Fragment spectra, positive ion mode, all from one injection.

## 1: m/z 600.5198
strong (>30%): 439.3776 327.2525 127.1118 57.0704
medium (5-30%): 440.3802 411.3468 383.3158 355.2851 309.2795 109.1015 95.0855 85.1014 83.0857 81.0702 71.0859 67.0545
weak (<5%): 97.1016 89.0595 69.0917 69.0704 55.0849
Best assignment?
triacylglycerol; TG 32:0; C35H66O6; [M+NH4]+. Retention 283 s.
Fragment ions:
57.0704 = C4H9+
67.0545 = C5H7+
69.0704 = C5H9+
71.0859 = C5H11+
81.0702 = C6H9+
83.0857 = C6H11+
85.1014 = C6H13+
95.0855 = C7H11+
97.1016 = C7H13+
109.1015 = C8H13+
127.1118 = C8H15O+
309.2795 = C20H37O2+
327.2525 = C19H35O4+
355.2851 = C21H39O4+
383.3158 = C23H43O4+
411.3468 = C25H47O4+ (loss of C10H23NO2)
439.3776 = C27H51O4+ (loss of C8H19NO2)

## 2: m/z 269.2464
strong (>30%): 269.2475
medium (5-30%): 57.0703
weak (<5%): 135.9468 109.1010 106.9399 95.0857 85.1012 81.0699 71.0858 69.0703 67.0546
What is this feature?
Composition C17H33O2+; not identified further. (p = 1.00). Retention 301 s.
Fragment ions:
57.0703 = C4H9+
67.0546 = C5H7+
69.0703 = C5H9+
71.0858 = C5H11+ (loss of C12H22O2)
81.0699 = C6H9+ (loss of C11H24O2)
85.1012 = C6H13+ (loss of C11H20O2)
95.0857 = C7H11+ (loss of C10H22O2)
109.1010 = C8H13+ (loss of C9H20O2)
269.2475 = C17H33O2+ (precursor)

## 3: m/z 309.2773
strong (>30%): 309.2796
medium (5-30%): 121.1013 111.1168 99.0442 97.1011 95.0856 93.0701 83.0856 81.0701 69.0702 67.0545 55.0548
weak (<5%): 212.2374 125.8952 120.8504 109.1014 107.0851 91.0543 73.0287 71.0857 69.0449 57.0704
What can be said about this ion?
Composition C20H37O2+; not identified further. (p = 1.00). Retention 312 s.
Fragment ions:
55.0548 = C4H7+
57.0704 = C4H9+
67.0545 = C5H7+
69.0702 = C5H9+
71.0857 = C5H11+
73.0287 = C3H5O2+
81.0701 = C6H9+
83.0856 = C6H11+
91.0543 = C7H7+
93.0701 = C7H9+
95.0856 = C7H11+
97.1011 = C7H13+
99.0442 = C5H7O2+
107.0851 = C8H11+
109.1014 = C8H13+
111.1168 = C8H15+ (loss of C12H22O2)
121.1013 = C9H13+ (loss of C11H24O2)
309.2796 = C20H37O2+ (precursor)

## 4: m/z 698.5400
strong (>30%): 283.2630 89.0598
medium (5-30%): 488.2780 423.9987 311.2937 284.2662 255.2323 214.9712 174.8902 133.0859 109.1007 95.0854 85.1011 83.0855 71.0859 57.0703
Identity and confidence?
C36H76NO11+; most likely C36H72O11 as [M+NH4]+. No structure assigned. (p = 0.94). Retention 317 s.
Structure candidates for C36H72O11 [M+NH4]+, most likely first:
30% CCCCCCCCCCCCCCCC(=O)OCCOCCOCCOCCOCCOCCOCCOCCOCCOCC
70% not listed
Fragment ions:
57.0703 = C4H9+
71.0859 = C5H11+
83.0855 = C6H11+
85.1011 = C6H13+
89.0598 = C4H9O2+
95.0854 = C7H11+
109.1007 = C8H13+
133.0859 = C6H13O3+
255.2323 = C16H31O2+
283.2630 = C18H35O2+
311.2937 = C20H39O2+

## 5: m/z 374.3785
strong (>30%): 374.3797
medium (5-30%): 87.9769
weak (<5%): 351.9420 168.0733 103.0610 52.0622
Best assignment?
Unassigned. Retention 309 s.

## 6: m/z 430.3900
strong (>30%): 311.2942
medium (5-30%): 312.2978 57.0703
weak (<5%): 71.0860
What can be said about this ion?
Composition C25H52NO4+; not identified further. Likely class: Fatty Acyls. (p = 0.93). Retention 314 s.
Structure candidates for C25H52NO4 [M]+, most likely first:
20% bis(2-hydroxyethyl)-methyl-(2-octadecanoyloxyethyl)azanium, CCCCCCCCCCCCCCCCCC(=O)OCC[N+](C)(CCO)CCO
80% not listed
Fragment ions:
57.0703 = C4H9+
71.0860 = C5H11+
311.2942 = C20H39O2+ (loss of C5H13NO2)

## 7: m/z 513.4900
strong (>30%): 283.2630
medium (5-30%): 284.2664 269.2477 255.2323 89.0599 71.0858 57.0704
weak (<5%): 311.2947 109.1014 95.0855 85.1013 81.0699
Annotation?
Composition C32H65O4+; not identified further. (p = 0.96). Retention 310 s.
Fragment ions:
57.0704 = C4H9+
71.0858 = C5H11+
255.2323 = C16H31O2+
269.2477 = C17H33O2+
283.2630 = C18H35O2+

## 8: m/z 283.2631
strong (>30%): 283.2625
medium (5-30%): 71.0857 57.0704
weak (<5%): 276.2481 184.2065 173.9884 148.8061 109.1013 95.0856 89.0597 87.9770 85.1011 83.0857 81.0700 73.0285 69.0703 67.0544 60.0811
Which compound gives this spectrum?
Composition C18H35O2+; not identified further. (p = 1.00). Retention 298 s.
Fragment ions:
57.0704 = C4H9+
67.0544 = C5H7+
69.0703 = C5H9+
71.0857 = C5H11+
73.0285 = C3H5O2+
81.0700 = C6H9+
83.0857 = C6H11+
85.1011 = C6H13+ (loss of C12H22O2)
95.0856 = C7H11+ (loss of C11H24O2)
109.1013 = C8H13+ (loss of C10H22O2)
283.2625 = C18H35O2+ (precursor)

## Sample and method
Instrument: Q Exactive
Sample metadata: run type: blank
Study: ABX 3D Mouse Plates 22-28
MassIVE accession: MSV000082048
